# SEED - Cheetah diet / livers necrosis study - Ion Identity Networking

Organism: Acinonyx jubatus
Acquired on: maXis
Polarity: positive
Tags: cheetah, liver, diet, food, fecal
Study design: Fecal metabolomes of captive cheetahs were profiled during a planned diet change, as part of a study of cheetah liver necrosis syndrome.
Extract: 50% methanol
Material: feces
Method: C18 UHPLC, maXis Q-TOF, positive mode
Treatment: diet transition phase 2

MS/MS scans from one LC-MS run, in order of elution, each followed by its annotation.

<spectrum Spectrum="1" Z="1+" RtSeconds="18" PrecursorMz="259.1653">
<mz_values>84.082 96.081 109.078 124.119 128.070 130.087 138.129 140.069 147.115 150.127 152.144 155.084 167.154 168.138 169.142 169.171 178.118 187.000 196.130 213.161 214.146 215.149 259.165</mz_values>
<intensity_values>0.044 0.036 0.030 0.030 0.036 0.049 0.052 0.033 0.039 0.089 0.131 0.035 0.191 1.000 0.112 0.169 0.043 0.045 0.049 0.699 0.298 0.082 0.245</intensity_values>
<annotation>"C5H10N+ loss of C7H13NO4" "" "" "" "" "C6H12NO2+ loss of C6H11NO2" "C9H16N+ loss of C3H7NO4" "" "" "C10H16N+ loss of C2H7NO4" "C10H18N+ loss of C2H5NO4" "" "C10H19N2+ loss of C2H4O4" "C10H18NO+ loss of C2H5NO3" "" "C10H21N2+ loss of C2H2O4" "" "" "" "C11H21N2O2+ loss of CH2O2" "" "" "C12H23N2O4+ (precursor)"</annotation>
</spectrum>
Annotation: C12H23N2O4+; most likely C12H22N2O4 as [M+H]+. No structure assigned. Likely class: Carboxylic acids and derivatives.

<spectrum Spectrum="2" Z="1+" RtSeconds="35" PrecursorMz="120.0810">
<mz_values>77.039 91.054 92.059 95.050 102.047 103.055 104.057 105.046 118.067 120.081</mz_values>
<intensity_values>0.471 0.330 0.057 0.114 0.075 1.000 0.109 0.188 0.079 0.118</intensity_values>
<annotation>"C6H5+ loss of C2H5N" "C7H7+ loss of CH3N" "" "" "" "C8H7+ loss of NH3" "" "" "" "C8H10N+ (precursor)"</annotation>
</spectrum>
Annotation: The ion is C8H10N+.

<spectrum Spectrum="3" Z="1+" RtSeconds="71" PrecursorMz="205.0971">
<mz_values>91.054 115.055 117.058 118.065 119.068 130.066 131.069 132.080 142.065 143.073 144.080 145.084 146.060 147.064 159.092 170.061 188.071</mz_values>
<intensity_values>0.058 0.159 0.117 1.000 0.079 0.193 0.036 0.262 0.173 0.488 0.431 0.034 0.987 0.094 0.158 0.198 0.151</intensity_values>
<annotation>"C7H7+ loss of C4H6N2O2" "C9H7+ loss of C2H6N2O2" "C8H7N+•" "C8H8N+ loss of C3H5NO2" "" "C9H8N+ indolylmethyl (quinolinium)" "" "C9H10N+ loss of C2H3NO2" "C10H8N+ loss of CH5NO2" "C10H9N+•" "C10H10N+ loss of CH3NO2" "" "C9H8NO+ loss of C2H5NO" "" "C10H11N2+ tryptophan immonium" "C11H8NO+ loss of H2O + NH3" "C11H10NO2+ loss of NH3"</annotation>
</spectrum>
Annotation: Neutral formula C11H12N2O2 ([M+H]+); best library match Tryptophan, SMILES NC(Cc1c[nH]c2ccccc12)C(=O)O. Class: Indoles and derivatives.

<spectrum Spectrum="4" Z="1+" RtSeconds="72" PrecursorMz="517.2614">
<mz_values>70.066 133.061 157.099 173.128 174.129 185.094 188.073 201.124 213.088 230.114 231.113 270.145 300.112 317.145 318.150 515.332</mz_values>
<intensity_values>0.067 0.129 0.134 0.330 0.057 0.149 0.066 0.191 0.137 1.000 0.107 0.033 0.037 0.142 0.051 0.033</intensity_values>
<annotation>"" "C4H9N2O3+" "" "C8H17N2O2+" "" "" "" "C9H17N2O3+" "" "C9H16N3O4+" "C13H15N2O2+" "" "" "C12H21N4O6+" "" ""</annotation>
</spectrum>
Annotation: C21H37N6O9+; most likely C21H36N6O9 as [M+H]+. No structure assigned. Likely class: Polypeptides.

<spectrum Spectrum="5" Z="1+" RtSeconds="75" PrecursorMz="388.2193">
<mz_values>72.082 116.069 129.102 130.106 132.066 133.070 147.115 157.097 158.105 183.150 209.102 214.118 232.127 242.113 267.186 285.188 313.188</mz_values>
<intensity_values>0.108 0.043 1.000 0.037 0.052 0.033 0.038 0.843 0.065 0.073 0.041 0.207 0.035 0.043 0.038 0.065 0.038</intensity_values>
<annotation>"C4H10N+" "" "C6H13N2O+" "" "C5H10NO3+" "" "" "C7H13N2O2+" "C5H12N5O+" "C10H19N2O+" "C8H17O6+ loss of C8H13N5" "C9H16N3O3+ loss of C7H14N2O3" "" "C10H16N3O4+ loss of C6H14N2O2" "" "" ""</annotation>
</spectrum>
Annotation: C16H30N5O6+; most likely C16H29N5O6 as [M+H]+. No structure assigned. Likely class: Polypeptides.

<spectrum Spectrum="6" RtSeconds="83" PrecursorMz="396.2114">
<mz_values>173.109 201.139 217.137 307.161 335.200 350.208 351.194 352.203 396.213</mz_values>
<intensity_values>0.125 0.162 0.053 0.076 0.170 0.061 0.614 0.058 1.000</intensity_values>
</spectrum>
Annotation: Unassigned.

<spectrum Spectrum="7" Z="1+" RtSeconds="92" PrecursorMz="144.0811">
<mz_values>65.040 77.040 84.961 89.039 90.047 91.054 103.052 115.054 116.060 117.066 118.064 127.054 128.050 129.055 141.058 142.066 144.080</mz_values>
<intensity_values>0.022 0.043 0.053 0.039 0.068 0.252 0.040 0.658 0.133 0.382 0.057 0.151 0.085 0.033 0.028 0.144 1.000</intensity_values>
<annotation>"" "" "" "C7H5+ loss of C3H5N" "C7H6+•" "C7H7+ loss of C3H3N" "" "C9H7+ loss of CH3N" "" "" "" "C10H7+ loss of NH3" "C9H6N+ loss of CH4" "" "" "" "C10H10N+ (precursor)"</annotation>
</spectrum>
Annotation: The ion is C10H10N+.

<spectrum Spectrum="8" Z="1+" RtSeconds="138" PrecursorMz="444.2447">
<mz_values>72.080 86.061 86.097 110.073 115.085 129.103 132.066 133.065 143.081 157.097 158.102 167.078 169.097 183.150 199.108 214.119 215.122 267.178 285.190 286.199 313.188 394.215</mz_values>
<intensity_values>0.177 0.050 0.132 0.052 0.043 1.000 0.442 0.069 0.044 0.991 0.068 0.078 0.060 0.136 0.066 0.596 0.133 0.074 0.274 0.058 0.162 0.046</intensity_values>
<annotation>"" "C4H8NO+" "C5H12N+" "" "" "C6H13N2O+" "C5H10NO3+" "C9H9O+" "C6H11N2O2+" "C7H13N2O2+" "" "" "C8H13N2O2+" "" "C9H15N2O3+" "C9H16N3O3+" "" "" "" "" "C14H25N4O4+ loss of C5H9NO3" ""</annotation>
</spectrum>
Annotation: C19H34N5O7+; most likely C19H33N5O7 as [M+H]+. No structure assigned. Likely class: Carboxylic acids and derivatives.
Ranked candidates for C19H33N5O7 [M+H]+: CC(C)C(NC(=O)CN)C(=O)NCC(=O)NC(C(=O)N1CC(O)CC1C(=O)O)C(C)C (in silico), p=0.18; none of these, p=0.82

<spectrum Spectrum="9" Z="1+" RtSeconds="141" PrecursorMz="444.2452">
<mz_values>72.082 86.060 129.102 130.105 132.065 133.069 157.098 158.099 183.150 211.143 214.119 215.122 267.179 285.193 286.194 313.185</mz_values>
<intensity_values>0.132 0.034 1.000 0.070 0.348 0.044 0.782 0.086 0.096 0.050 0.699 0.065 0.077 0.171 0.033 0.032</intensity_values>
<annotation>"C4H10N+" "" "C6H13N2O+" "" "C5H10NO3+" "" "C7H13N2O2+" "" "C10H19N2O+" "" "C9H16N3O3+" "" "" "C13H25N4O3+ loss of C6H9NO4" "" ""</annotation>
</spectrum>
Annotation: C19H34N5O7+; most likely C19H33N5O7 as [M+H]+. No structure assigned. Likely class: Carboxylic acids and derivatives.
Ranked candidates for C19H33N5O7 [M+H]+: CC(C)C(NC(=O)CN)C(=O)NCC(=O)NC(C(=O)N1CC(O)CC1C(=O)O)C(C)C (in silico), p=0.18; none of these, p=0.82

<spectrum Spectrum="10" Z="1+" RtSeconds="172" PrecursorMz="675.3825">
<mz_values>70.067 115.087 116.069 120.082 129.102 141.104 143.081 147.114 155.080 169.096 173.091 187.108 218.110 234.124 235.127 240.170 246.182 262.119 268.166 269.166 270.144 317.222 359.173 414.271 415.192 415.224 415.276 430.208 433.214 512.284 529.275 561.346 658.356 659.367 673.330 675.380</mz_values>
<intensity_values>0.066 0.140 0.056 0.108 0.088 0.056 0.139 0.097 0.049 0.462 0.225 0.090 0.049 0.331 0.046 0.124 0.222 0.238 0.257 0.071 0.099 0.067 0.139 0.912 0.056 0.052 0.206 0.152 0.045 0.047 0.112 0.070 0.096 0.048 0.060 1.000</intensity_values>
<annotation>"" "C5H11N2O+" "" "" "C6H13N2O+" "" "C6H11N2O2+" "" "" "C6H11N5O+•" "" "C8H15N2O3+" "" "C12H16N3O2+" "" "C12H22N3O2+" "C11H24N3O3+" "C13H16N3O3+" "C13H22N3O3+" "C17H21N2O+" "C10H18N6O3+•" "" "" "C19H36N5O5+" "" "C23H31N2O5+" "" "" "" "C22H38N7O7+ loss of C10H13NO" "C21H37N8O8+ loss of C11H14" "" "C32H48N7O8+ loss of NH3" "" "" "C32H51N8O8+ (precursor)"</annotation>
</spectrum>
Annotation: C32H51N8O8+; most likely C32H50N8O8 as [M+H]+. No structure assigned. Likely class: Carboxylic acids and derivatives.
Ranked candidates for C32H50N8O8 [M+H]+: CC(NC(=O)C1CCCN1C(=O)C(Cc1ccccc1)NC(=O)C(N)CC(N)=O)C(=O)NC(C(=O)NC(CCCCN)C(=O)O)C(C)C (in silico), p=0.22; none of these, p=0.78

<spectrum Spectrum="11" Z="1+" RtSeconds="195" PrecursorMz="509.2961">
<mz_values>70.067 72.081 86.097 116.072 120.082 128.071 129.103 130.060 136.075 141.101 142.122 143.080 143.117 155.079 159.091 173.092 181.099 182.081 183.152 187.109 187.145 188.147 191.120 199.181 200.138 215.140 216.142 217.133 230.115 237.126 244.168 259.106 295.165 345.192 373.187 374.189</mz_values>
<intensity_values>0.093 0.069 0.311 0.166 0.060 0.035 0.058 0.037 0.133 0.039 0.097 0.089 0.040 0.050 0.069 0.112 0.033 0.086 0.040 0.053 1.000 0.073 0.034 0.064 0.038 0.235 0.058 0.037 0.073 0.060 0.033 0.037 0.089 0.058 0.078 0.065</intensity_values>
<annotation>"" "C4H10N+" "C5H12N+" "C5H10NO2+" "" "" "C6H13N2O+" "" "C8H10NO+" "" "" "" "" "" "C10H11N2+" "C7H13N2O3+" "" "C9H12NO3+" "" "" "C9H19N2O2+" "" "" "C11H23N2O+" "" "C10H19N2O3+" "" "" "" "" "" "" "C15H23N2O4+" "" "" ""</annotation>
</spectrum>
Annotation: C25H41N4O7+; most likely C25H40N4O7 as [M+H]+. No structure assigned. Likely class: Polypeptides.
Ranked candidates for C25H40N4O7 [M+H]+: CCC(C)C(NC(=O)C(N)C(C)O)C(=O)NC(CC(C)C)C(=O)NC(Cc1ccc(O)cc1)C(=O)O (in silico), p=0.07; CC(C)CC(NC(=O)C(CC(C)C)NC(=O)C(N)C(C)O)C(=O)NC(Cc1ccc(O)cc1)C(=O)O (in silico), p=0.04; none of these, p=0.89

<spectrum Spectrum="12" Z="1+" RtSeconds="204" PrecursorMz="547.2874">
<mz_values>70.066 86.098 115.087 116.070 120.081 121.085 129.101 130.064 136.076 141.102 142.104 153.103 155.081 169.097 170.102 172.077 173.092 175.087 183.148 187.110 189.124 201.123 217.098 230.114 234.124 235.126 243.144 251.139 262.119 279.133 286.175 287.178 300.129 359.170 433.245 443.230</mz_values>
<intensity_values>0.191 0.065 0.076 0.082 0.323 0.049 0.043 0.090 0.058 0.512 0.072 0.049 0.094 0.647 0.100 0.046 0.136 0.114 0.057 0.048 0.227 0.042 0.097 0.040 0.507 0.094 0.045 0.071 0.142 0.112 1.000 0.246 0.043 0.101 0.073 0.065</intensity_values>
<annotation>"" "" "C5H11N2O+" "C5H10NO2+" "C8H10N+" "" "" "C9H8N+" "C8H10NO+" "C7H13N2O+" "" "C8H13N2O+" "C7H11N2O2+" "C8H13N2O2+" "" "C11H10NO+" "C7H13N2O3+" "C10H11N2O+" "" "" "C8H17N2O3+" "C9H17N2O3+" "C12H13N2O2+" "C9H16N3O4+" "C12H16N3O2+" "" "" "C13H19N2O3+" "C13H16N3O3+" "C14H19N2O4+" "" "" "C11H18N5O5+" "C15H25N3O7+•" "C22H33N4O5+ loss of C4H6N2O2" "C23H31N4O5+ loss of C3H8N2O2"</annotation>
</spectrum>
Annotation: C26H39N6O7+; most likely C26H38N6O7 as [M+H]+. No structure assigned. Likely class: Polypeptides.
Ranked candidates for C26H38N6O7 [M+H]+: CC(NC(=O)C1CCCN1C(=O)C(Cc1ccccc1)NC(=O)C(N)CC(N)=O)C(=O)NC(C(=O)O)C(C)C (in silico), p=0.23; none of these, p=0.77

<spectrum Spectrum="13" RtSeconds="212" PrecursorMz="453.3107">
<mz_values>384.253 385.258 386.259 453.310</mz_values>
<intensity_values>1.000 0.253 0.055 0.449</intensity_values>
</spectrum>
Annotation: Unassigned.

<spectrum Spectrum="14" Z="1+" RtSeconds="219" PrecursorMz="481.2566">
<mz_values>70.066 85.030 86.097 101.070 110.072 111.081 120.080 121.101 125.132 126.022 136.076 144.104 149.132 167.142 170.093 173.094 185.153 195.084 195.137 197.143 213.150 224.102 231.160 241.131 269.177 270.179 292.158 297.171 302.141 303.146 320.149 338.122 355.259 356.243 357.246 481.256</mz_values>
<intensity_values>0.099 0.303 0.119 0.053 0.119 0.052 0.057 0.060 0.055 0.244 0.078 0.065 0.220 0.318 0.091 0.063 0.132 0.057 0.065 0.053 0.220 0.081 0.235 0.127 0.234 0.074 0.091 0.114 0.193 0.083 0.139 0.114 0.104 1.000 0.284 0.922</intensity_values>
<annotation>"C4H8N+" "" "C5H12N+" "C4H9N2O+" "" "C7H11O+" "C8H10N+" "C9H13+" "C9H17+" "C2H8NO3S+" "C8H10NO+" "" "C11H17+" "C11H19O+" "" "" "C11H21O2+" "C11H15OS+" "C12H19O2+" "" "" "" "C12H23O4+" "C12H19NO4+•" "" "" "C13H26NO4S+ loss of C8H15NO4" "C16H25O5+ loss of C5H16N2O3S" "" "" "" "" "C19H35N2O4+ loss of C2H6O4S" "C19H34NO5+ loss of C2H7NO3S" "" "C21H41N2O8S+ (precursor)"</annotation>
</spectrum>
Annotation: C21H41N2O8S+; most likely C21H40N2O8S as [M+H]+. No structure assigned. Likely class: Fatty Acyls.
Ranked candidates for C21H40N2O8S [M+H]+: C[N+](C)(C)CC(CC(=O)[O-])OC(=O)CCCCCCCCCCC(=O)NCCS(=O)(=O)O (in silico), p=0.22; none of these, p=0.78

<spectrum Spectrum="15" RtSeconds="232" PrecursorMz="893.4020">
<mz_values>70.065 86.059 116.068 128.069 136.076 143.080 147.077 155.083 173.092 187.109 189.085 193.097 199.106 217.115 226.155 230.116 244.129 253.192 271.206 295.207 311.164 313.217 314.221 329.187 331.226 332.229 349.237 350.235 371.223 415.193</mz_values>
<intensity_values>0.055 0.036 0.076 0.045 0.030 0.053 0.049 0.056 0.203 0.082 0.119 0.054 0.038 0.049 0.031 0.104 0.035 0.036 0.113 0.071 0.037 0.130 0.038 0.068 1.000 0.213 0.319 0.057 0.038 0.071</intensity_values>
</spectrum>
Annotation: Unknown.

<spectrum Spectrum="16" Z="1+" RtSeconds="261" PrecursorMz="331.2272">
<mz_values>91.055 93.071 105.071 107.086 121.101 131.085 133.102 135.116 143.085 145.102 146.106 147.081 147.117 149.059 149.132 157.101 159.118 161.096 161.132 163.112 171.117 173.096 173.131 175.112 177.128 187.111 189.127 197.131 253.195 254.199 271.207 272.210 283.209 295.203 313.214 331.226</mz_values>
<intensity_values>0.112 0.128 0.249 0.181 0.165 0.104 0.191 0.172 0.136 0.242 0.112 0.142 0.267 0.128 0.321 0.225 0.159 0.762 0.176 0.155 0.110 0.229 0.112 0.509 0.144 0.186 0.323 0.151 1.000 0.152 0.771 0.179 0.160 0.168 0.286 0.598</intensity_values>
<annotation>"C7H7+" "C7H9+" "" "C8H11+" "C9H13+" "C10H11+" "C10H13+ loss of C11H18O3" "C10H15+ loss of C11H16O3" "C11H11+ loss of C10H20O3" "C11H13+ loss of C10H18O3" "" "C10H11O+ loss of C11H20O2" "C11H15+ loss of C10H16O3" "" "C11H17+ loss of C10H14O3" "C12H13+ loss of C9H18O3" "C12H15+ loss of C9H16O3" "C11H13O+ loss of C10H18O2" "C12H17+ loss of C9H14O3" "C11H15O+ loss of C10H16O2" "C13H15+ loss of C8H16O3" "C12H13O+ loss of C9H18O2" "" "C12H15O+ loss of C9H16O2" "C12H17O+ loss of C9H14O2" "" "C13H17O+ loss of C8H14O2" "" "C19H25+ loss of C2H6O3" "" "C19H27O+ loss of C2H4O2" "" "" "" "" "C21H31O3+ (precursor)"</annotation>
</spectrum>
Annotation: The ion is C21H31O3+.
Ranked candidates for C21H30O3 [M+H]+: CC(=O)OC1CCC2(C)C(CCC3C4=CCC(=O)C4(C)CCC32)C1, p=0.11; CC(=O)OC1CCC2(C)C(CCC3C4=CC(=O)CC4(C)CCC32)C1, p=0.07; CC(=O)OC1CCC2(C)C(CCC3C4CCC(=O)C(C)=C4CC32)C1, p=0.05; CC(=O)OC1CCC2(C)C3=CC(=O)C4(C)CCCC4C3CCC2C1, p=0.04; none of these, p=0.73

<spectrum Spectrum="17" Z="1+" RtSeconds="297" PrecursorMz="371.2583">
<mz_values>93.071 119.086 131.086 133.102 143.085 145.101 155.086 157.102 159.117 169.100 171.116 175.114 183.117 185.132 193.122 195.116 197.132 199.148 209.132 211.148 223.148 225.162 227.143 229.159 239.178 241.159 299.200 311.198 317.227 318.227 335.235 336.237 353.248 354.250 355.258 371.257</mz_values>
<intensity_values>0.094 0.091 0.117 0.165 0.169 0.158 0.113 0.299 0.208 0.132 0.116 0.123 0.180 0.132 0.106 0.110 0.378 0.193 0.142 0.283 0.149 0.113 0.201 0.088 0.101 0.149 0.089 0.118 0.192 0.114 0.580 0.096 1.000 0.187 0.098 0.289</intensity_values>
<annotation>"C7H9+" "C9H11+" "C10H11+" "C10H13+" "C11H11+" "C11H13+" "C12H11+" "C12H13+" "C12H15+" "" "C13H15+" "" "C14H15+ loss of C10H20O3" "C14H17+ loss of C10H18O3" "" "" "C15H17+ loss of C9H18O3" "C15H19+ loss of C9H16O3" "" "C16H19+ loss of C8H16O3" "C17H19+ loss of C7H16O3" "" "C16H19O+ loss of C8H16O2" "C16H21O+ loss of C8H14O2" "" "C17H21O+ loss of C7H14O2" "" "" "C24H29+ loss of 3 H2O" "" "" "" "C24H33O2+ loss of H2O" "" "" "C24H35O3+ (precursor)"</annotation>
</spectrum>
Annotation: The ion is C24H35O3+. Likely class: Steroids and steroid derivatives. May be an in-source fragment.

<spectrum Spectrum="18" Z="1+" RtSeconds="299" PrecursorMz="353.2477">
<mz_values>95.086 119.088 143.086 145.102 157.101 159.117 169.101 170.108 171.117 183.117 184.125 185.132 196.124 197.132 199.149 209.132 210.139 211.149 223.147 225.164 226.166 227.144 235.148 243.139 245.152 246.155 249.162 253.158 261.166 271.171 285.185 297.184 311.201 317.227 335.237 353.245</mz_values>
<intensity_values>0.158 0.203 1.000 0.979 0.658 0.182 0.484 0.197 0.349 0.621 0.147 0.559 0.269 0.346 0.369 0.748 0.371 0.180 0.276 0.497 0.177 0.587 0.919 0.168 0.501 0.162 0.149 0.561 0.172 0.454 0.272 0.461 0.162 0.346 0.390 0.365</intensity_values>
<annotation>"C7H11+" "" "C11H11+" "C11H13+" "C12H13+ loss of C12H20O2" "C12H15+ loss of C12H18O2" "C13H13+ loss of C11H20O2" "" "C13H15+ loss of C11H18O2" "C14H15+ loss of C10H18O2" "C14H16+•" "" "C15H16+•" "C15H17+ loss of C9H16O2" "C15H19+ loss of C9H14O2" "C16H17+ loss of C8H16O2" "" "C16H19+ loss of C8H14O2" "" "C17H21+ loss of C7H12O2" "" "C16H19O+ loss of C8H14O" "C18H19+ loss of C6H14O2" "C16H19O2+ loss of C8H14" "" "" "" "C18H21O+ loss of C6H12O" "" "C18H23O2+ loss of C6H10" "C19H25O2+ loss of C5H8" "" "C21H27O2+ loss of C3H6" "C24H29+ loss of 2 H2O" "C24H31O+ loss of H2O" "C24H33O2+ (precursor)"</annotation>
</spectrum>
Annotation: The ion is C24H33O2+. Likely class: Steroids and steroid derivatives. May be an in-source fragment.
